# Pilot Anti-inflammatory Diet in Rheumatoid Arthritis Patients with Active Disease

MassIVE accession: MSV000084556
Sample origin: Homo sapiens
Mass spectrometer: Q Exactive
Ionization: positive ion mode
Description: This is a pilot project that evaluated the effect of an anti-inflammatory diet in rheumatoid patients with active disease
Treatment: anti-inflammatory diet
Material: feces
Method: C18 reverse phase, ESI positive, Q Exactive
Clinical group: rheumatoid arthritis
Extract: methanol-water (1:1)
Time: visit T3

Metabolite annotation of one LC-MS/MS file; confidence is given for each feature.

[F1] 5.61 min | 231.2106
- 81.0705:24 (C6H9+)
- 93.0704:24 (C7H9+)
- 95.0860:27 (C7H11+)
- 107.0859:18 (C8H11+)
- 109.1015:17 (C8H13+)
- 121.1014:43 (C9H13+)
- 133.1013:16 (C10H13+ (loss of C7H14))
- 135.1169:49 (C10H15+ (loss of C7H12))
- 149.1326:28 (C11H17+ (loss of C6H10))
- 231.2107:100 (precursor)
Interpretation: Composition C17H27+; not identified further.

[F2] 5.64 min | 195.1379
- 81.0705:36 (C6H9+)
- 93.0704:23 (C7H9+)
- 95.0860:17 (C7H11+)
- 107.0860:17 (C8H11+ (loss of C4H8O2))
- 133.1012:12 (C10H13+ (loss of C2H6O2))
- 135.1169:100 (C10H15+ (loss of C2H4O2))
- 149.1325:13 (C11H17+ (loss of CH2O2))
- 159.1168:14 (C12H15+ (loss of 2 H2O))
- 177.1275:34 (C12H17O+ (loss of H2O))
- 195.1377:23 (precursor)
Interpretation: Composition C12H19O2+; not identified further.

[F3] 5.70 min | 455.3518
- 95.0856:35 (C7H11+)
- 97.1014:22 (C7H13+)
- 107.0856:24 (C8H11+)
- 109.1011:41 (C8H13+)
- 133.1010:23 (C10H13+)
- 161.1324:20 (C12H17+)
- 185.1328:26 (C14H17+)
- 187.1480:25 (C14H19+)
- 419.2772:84
- 437.3410:100 (C30H45O2+ (loss of H2O))
Interpretation: Composition C30H47O3+; not identified further.
Ranked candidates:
  Ganoderic Acid Y, CC(=CCCC(C)C1CCC2(C)C3=CCC4C(C)(CCC(O)C4(C)C)C3=CCC12C)C(=O)O as [M+H]+ (0.07)
  CC(C)(O)CCCC(C(=O)O)C1CCC2(C)C3=CCC4C(C)(CCC(O)C4(C)C)C3=CCC12C as [M+H-H2O]+ (0.05)
  3-epidehydrotrametenolic acid, CC(C)=CCCC(C(=O)O)C1CCC2(C)C3=CCC4C(C)(CCC(O)C4(C)C)C3=CCC12C as [M+H]+ (0.04)
  none of these (0.84)

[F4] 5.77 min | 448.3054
- 132.0445:1
- 134.0602:10 (C8H8NO+)
- 153.0420:3
- 160.0393:7 (C9H6NO2+)
- 178.0499:31 (C9H8NO3+)
- 196.0605:100 (C9H10NO4+)
Interpretation: Composition C26H42NO5+; not identified further.

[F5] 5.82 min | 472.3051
- 132.0444:2
- 134.0603:15 (C8H8NO+)
- 153.0422:4
- 160.0394:7 (C9H6NO2+)
- 178.0500:45 (C9H8NO3+)
- 196.0606:100 (C9H10NO4+)
- 238.0707:2
- 354.2432:2
- 372.2528:4 (C23H34NO3+)
- 472.3057:37 (precursor)
Interpretation: Formula only (level 4): C28H41NO5, [M+H]+.

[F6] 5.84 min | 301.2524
- 67.0550:47 (C5H7+)
- 81.0342:51 (C5H5O+)
- 81.0705:58 (C6H9+)
- 90.0919:46
- 95.0860:51 (C7H11+)
- 107.0495:23 (C7H7O+)
- 109.1016:26 (C8H13+)
- 121.1014:23 (C9H13+)
- 283.2419:29 (C21H31+ (loss of H2O))
- 301.2526:100 (precursor)
Interpretation: Composition C21H33O+; not identified further.
Ranked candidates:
  2-[(1E,8Z,11Z)-heptadeca-1,8,11-trienyl]furan, CCCCCC=CCC=CCCCCCC=Cc1ccco1 as [M+H]+ (0.44)
  1,4-Epoxy-16-hydroxyheneicos-1,3,12,14-tetraene, CCCCCC(O)C=CC=CCCCCCCCc1ccco1 as [M+H-H2O]+ (0.09)
  none of these (0.47)

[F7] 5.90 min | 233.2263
- 67.0550:33 (C5H7+)
- 81.0705:55 (C6H9+)
- 93.0704:32 (C7H9+)
- 95.0860:53 (C7H11+)
- 107.0859:26 (C8H11+)
- 109.1015:21 (C8H13+)
- 121.1014:93 (C9H13+)
- 135.1170:58 (C10H15+ (loss of C7H14))
- 149.1326:19 (C11H17+ (loss of C6H12))
- 233.2264:100 (precursor)
Interpretation: Composition C17H29+; not identified further.

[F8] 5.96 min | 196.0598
- 104.0498:5 (C7H6N+ (loss of C2H4O4))
- 113.9640:3
- 132.0445:21 (C8H6NO+ (loss of CH2O2 + H2O))
- 134.0601:34 (C8H8NO+ (loss of CH2O3))
- 136.0394:2
- 144.0557:2
- 153.0421:11 (C7H7NO3+•)
- 160.0394:17 (C9H6NO2+ (loss of 2 H2O))
- 178.0499:100 (C9H8NO3+ (loss of H2O))
- 196.0605:56 (precursor)
Interpretation: Ion C9H10NO4+, likely [M+H]+ of C9H9NO4; structure open.
Ranked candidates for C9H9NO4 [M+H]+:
  N-Acetyl Mesalazine, CC(=O)Nc1ccc(O)c(C(=O)O)c1 (0.13)
  none of these (0.87)

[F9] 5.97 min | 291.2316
- 67.0550:8 (C5H7+)
- 81.0705:14 (C6H9+)
- 87.0446:11 (C4H7O2+)
- 93.0705:8 (C7H9+)
- 95.0495:19 (C6H7O+)
- 95.0860:16 (C7H11+)
- 107.0861:7 (C8H11+)
- 113.0601:100 (C6H9O2+)
- 135.1165:6 (C10H15+)
- 291.2317:24 (precursor)
Interpretation: Composition C19H31O2+; not identified further.

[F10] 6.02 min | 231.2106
- 67.0552:28 (C5H7+)
- 93.0704:41 (C7H9+)
- 95.0865:27 (C7H11+)
- 98.9761:29
- 105.0707:25 (C8H9+)
- 121.1016:47 (C9H13+)
- 133.1015:31 (C10H13+ (loss of C7H14))
- 135.1169:69 (C10H15+ (loss of C7H12))
- 149.1329:30 (C11H17+ (loss of C6H10))
- 231.2106:100 (precursor)
Interpretation: Composition C17H27+; not identified further.
Ranked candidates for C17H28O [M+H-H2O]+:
  OC1(C2CCC3CCCCC3C2)C2CCCCC21 (0.11)
  8-(cyclohepten-1-yl)spiro[4.5]decan-8-ol, OC1(C2=CCCCCC2)CCC2(CCCC2)CC1 (0.05)
  di(cycloocten-1-yl)methanol, OC(C1=CCCCCCC1)C1=CCCCCCC1 (0.04)
  none of these (0.80)

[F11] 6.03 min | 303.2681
- 67.0549:26 (C5H7+)
- 69.0706:26 (C5H9+)
- 81.0341:40
- 81.0705:38 (C6H9+)
- 93.0704:26 (C7H9+)
- 95.0860:40 (C7H11+)
- 121.1014:33 (C9H13+)
- 133.1012:23 (C10H13+)
- 285.2575:30 (C21H33+ (loss of H2O))
- 303.2681:100 (precursor)
Interpretation: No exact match. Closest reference: FA 20:3 ([M+H-H2O]+ 289.2526), shifted by +14.0157 (+CH2). That gives C21H35O+. Suggests one more CH2 (methylated form or homolog). The scaffold is a hypothesis.

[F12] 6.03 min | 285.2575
- 95.0860:14 (C7H11+)
- 119.0858:11 (C9H11+)
- 121.1014:15 (C9H13+)
- 131.0857:15 (C10H11+)
- 133.1013:13 (C10H13+)
- 145.1012:18 (C11H13+)
- 159.1168:16 (C12H15+)
- 173.1326:17 (C13H17+)
- 187.1483:12 (C14H19+ (loss of C7H14))
- 285.2577:100 (precursor)
Interpretation: Composition C21H33+; not identified further.

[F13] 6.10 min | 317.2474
- 81.0341:21 (C5H5O+)
- 81.0706:18 (C6H9+)
- 95.0862:18 (C7H11+)
- 117.0703:18 (C9H9+)
- 121.1017:16 (C9H13+)
- 131.0857:19 (C10H11+)
- 145.1015:36 (C11H13+)
- 159.1171:21 (C12H15+)
- 257.2271:41 (C19H29+ (loss of C2H4O2))
- 317.2466:100 (precursor)
Interpretation: Composition C21H33O2+; not identified further.

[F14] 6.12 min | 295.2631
- 67.0550:9 (C5H7+)
- 69.0706:7 (C5H9+)
- 81.0705:13 (C6H9+)
- 83.0862:7 (C6H11+)
- 87.0446:17 (C4H7O2+)
- 95.0497:19 (C6H7O+)
- 95.0860:12 (C7H11+)
- 109.1016:5 (C8H13+)
- 113.0601:100 (C6H9O2+)
- 295.2630:37 (precursor)
Interpretation: Composition C19H35O2+; not identified further.

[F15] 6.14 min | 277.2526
- 67.0550:36 (C5H7+)
- 81.0341:75 (C5H5O+)
- 81.0705:48 (C6H9+)
- 91.0547:26 (C7H7+)
- 93.0705:29 (C7H9+)
- 95.0860:56 (C7H11+)
- 119.0859:32 (C9H11+)
- 121.1015:26 (C9H13+)
- 133.1014:32 (C10H13+)
- 277.2525:100 (precursor)
Interpretation: Composition C19H33O+; not identified further.

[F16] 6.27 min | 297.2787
- 57.0707:27 (C4H9+)
- 67.0550:17 (C5H7+)
- 69.0706:17 (C5H9+)
- 71.0862:20 (C5H11+)
- 81.0705:25 (C6H9+)
- 87.0446:31 (C4H7O2+)
- 95.0861:26 (C7H11+)
- 121.1014:17 (C9H13+)
- 279.2682:30 (C19H35O+ (loss of H2O))
- 297.2788:100 (precursor)
Interpretation: Composition C19H37O2+; not identified further.

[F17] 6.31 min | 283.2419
- 131.0857:11 (C10H11+)
- 145.1012:10 (C11H13+)
- 157.1015:8 (C12H13+)
- 171.1169:15 (C13H15+)
- 185.1326:16 (C14H17+ (loss of C7H14))
- 187.1484:6 (C14H19+ (loss of C7H12))
- 199.1481:14 (C15H19+ (loss of C6H12))
- 201.1636:8 (C15H21+ (loss of C6H10))
- 213.1634:7 (C16H21+ (loss of C5H10))
- 283.2419:100 (precursor)
Interpretation: Composition C21H31+; not identified further.

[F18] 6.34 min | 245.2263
- 81.0705:16 (C6H9+)
- 93.0704:18 (C7H9+)
- 95.0861:19 (C7H11+)
- 121.1015:24 (C9H13+)
- 133.1014:26 (C10H13+)
- 147.1170:26 (C11H15+ (loss of C7H14))
- 149.1325:16 (C11H17+ (loss of C7H12))
- 161.1326:22 (C12H17+ (loss of C6H12))
- 175.1484:21 (C13H19+ (loss of C5H10))
- 245.2265:100 (precursor)
Interpretation: Composition C18H29+; not identified further.

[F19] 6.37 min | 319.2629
- 67.0549:21 (C5H7+)
- 81.0704:22 (C6H9+)
- 87.0446:32 (C4H7O2+)
- 93.0703:17 (C7H9+)
- 95.0496:23 (C6H7O+)
- 95.0860:19 (C7H11+)
- 113.0600:100 (C6H9O2+)
- 121.1013:15 (C9H13+)
- 245.2262:10 (C18H29+ (loss of C3H6O2))
- 319.2631:13 (precursor)
Interpretation: Composition C21H35O2+; not identified further.

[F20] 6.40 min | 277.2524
- 67.0549:24 (C5H7+)
- 81.0341:94 (C5H5O+)
- 81.0705:33 (C6H9+)
- 91.0547:24 (C7H7+)
- 93.0704:22 (C7H9+)
- 95.0860:36 (C7H11+)
- 119.0858:32 (C9H11+)
- 133.1013:28 (C10H13+)
- 137.0961:21 (C9H13O+)
- 277.2525:100 (precursor)
Interpretation: Composition C19H33O+; not identified further.
